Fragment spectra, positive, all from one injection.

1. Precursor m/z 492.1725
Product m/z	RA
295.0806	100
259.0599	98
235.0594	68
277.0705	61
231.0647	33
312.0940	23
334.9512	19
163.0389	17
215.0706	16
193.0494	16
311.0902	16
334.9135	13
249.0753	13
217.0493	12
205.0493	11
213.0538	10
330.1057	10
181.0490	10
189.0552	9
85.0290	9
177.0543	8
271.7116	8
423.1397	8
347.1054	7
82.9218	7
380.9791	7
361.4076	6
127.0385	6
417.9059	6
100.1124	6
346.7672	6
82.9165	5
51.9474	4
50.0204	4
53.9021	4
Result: The ion is C20H30NO13+. It comes off at 116 s.
Assigned peaks: m/z 312.0940 C10H18NO10+ | m/z 311.0902 C18H15O5+ | m/z 295.0806 C14H15O7+ | m/z 259.0599 C14H11O5+ | m/z 249.0753 C13H13O5+ | m/z 235.0594 C12H11O5+ | m/z 231.0647 C13H11O4+ | m/z 217.0493 C12H9O4+ | m/z 215.0706 C13H11O3+ | m/z 213.0538 C13H9O3+ | m/z 205.0493 C11H9O4+ | m/z 193.0494 C10H9O4+ | m/z 189.0552 C11H9O3+ | m/z 181.0490 C9H9O4+ | m/z 177.0543 C10H9O3+ | m/z 163.0389 C9H7O3+ | m/z 127.0385 C6H7O3+ | m/z 85.0290 C4H5O2+

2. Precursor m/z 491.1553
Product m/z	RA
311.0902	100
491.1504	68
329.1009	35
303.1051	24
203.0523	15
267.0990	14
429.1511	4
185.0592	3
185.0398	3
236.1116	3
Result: No annotation. It comes off at 117 s.

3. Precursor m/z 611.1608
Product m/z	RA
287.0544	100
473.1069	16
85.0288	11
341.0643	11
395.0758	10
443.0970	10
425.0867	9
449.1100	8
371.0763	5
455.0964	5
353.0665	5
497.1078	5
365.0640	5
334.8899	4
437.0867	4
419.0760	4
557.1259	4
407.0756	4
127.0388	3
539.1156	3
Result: The ion is C27H31O16+. It comes off at 215 s.
Assigned peaks: m/z 497.1078 C25H21O11+ | m/z 473.1069 C23H21O11+ | m/z 449.1100 C21H21O11+ | m/z 443.0970 C22H19O10+ | m/z 371.0763 C19H15O8+ | m/z 353.0665 C19H13O7+ | m/z 341.0643 C18H13O7+ | m/z 287.0544 C15H11O6+ | m/z 85.0288 C4H5O2+

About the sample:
Organism or sample type: Dryopteris
Acquired on: Orbitrap Fusion
Material: leaf
Setting: botanical garden, adult live plants
Title: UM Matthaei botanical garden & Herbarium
Keywords: Plant peptides
Accession: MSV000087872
